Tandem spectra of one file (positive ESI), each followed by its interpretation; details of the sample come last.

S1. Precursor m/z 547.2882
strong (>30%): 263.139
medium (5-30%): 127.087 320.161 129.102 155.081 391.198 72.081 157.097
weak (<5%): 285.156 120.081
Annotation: Likely formula C26H38N6O7 ([M+H]+, ion C26H39N6O7+). Retention time: 4.1 min.
Peaks: 391.198: C19H27N4O5+; 320.161: C16H22N3O4+; 263.139: C14H19N2O3+; 157.097: C7H13N2O2+; 129.102: C6H13N2O+; 72.081: C4H10N+

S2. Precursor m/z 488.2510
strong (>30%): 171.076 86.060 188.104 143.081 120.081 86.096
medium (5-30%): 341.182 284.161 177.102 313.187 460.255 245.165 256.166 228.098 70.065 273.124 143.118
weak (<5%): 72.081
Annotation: Likely formula C24H33N5O6 ([M+H]+, ion C24H34N5O6+). Likely class: Carboxylic acids and derivatives. Retention time: 4.1 min.
Ranked candidates for C24H33N5O6 [M+H]+: CC(C)CC1NC(=O)CNC(=O)C2CC(O)CN2C(=O)C(Cc2ccccc2)NC(=O)CNC1=O (in silico): 0.09; CCC(C)C1NC(=O)CNC(=O)C2CC(O)CN2C(=O)C(Cc2ccccc2)NC(=O)CNC1=O (in silico): 0.06; not listed: 0.85
Peaks: 460.255: C23H34N5O5+ loss of CO; 341.182: C15H25N4O5+; 313.187: C14H25N4O4+; 284.161: C13H22N3O4+; 273.124: C15H17N2O3+; 256.166: C12H22N3O3+; 245.165: C15H21N2O+; 228.098: C9H14N3O4+; 188.104: C7H14N3O3+; 177.102: C10H13N2O+; 171.076: C7H11N2O3+; 143.118: C7H15N2O+; 143.081: C6H11N2O2+; 120.081: C8H10N+; 86.096: C5H12N+; 86.060: C4H8NO+; 72.081: C4H10N+; 70.065: C4H8N+

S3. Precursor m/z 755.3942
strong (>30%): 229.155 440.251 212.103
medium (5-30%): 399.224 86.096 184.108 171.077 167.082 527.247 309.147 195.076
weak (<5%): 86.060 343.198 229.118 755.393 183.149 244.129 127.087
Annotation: Likely formula C33H54N8O12 ([M+H]+, ion C33H55N8O12+). Retention time: 4.1 min.
Peaks: 755.393: precursor; 309.147: C16H17N6O+; 244.129: C10H18N3O4+; 229.155: C11H21N2O3+; 229.118: C10H17N2O4+; 212.103: C9H14N3O3+; 195.076: C9H11N2O3+; 184.108: C8H14N3O2+; 183.149: C10H19N2O+; 171.077: C7H11N2O3+; 167.082: C8H11N2O2+; 86.096: C5H12N+; 86.060: C4H8NO+

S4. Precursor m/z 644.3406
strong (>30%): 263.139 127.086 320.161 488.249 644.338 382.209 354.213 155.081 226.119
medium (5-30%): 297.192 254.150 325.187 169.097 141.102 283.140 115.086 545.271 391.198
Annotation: Likely formula C31H45N7O8 ([M+H]+, ion C31H46N7O8+). Retention time: 4.1 min.
Ranked candidates for C31H45N7O8 [M+H]+: CC(NC(=O)C1CCCN1C(=O)CNC(=O)C(N)C(C)C)C(=O)NCC(=O)N1CCCC1C(=O)NC(Cc1ccccc1)C(=O)O (in silico): 0.19; not listed: 0.81
Peaks: 644.338: precursor; 545.271: C26H37N6O7+ loss of C5H9NO; 488.249: C24H34N5O6+; 391.198: C19H27N4O5+; 382.209: C17H28N5O5+; 320.161: C16H22N3O4+; 283.140: C12H19N4O4+; 263.139: C14H19N2O3+; 254.150: C12H20N3O3+; 226.119: C10H16N3O3+; 169.097: C8H13N2O2+; 141.102: C7H13N2O+; 115.086: C5H11N2O+

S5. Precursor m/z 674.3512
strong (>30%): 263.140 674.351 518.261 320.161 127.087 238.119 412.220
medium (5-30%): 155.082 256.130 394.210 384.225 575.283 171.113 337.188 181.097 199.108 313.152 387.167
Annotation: Likely formula C32H47N7O9 ([M+H]+, ion C32H48N7O9+). Retention time: 4.1 min.
Ranked candidates for C32H47N7O9 [M+H]+: CC(C)C(N)C(=O)NCC(=O)N1CCCC1C(=O)NC(C(=O)NCC(=O)N1CCCC1C(=O)NC(Cc1ccccc1)C(=O)O)C(C)O (in silico): 0.17; not listed: 0.83
Peaks: 674.351: precursor; 575.283: C27H39N6O8+ loss of C5H9NO; 518.261: C25H36N5O7+; 412.220: C18H30N5O6+; 387.167: C19H23N4O5+; 384.225: C17H30N5O5+; 337.188: C16H25N4O4+; 313.152: C13H21N4O5+; 263.140: C14H19N2O3+; 238.119: C11H16N3O3+; 199.108: C9H15N2O3+; 181.097: C9H13N2O2+; 171.113: C8H15N2O2+

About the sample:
Species: Burkholderia
Acquired on: Orbitrap ID-X
Preparation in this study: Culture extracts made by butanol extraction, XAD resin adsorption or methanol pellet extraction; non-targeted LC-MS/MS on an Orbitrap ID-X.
Medium: 2S4G
Extract: XAD resin
Method: Orbitrap ID-X LC-MS/MS
Data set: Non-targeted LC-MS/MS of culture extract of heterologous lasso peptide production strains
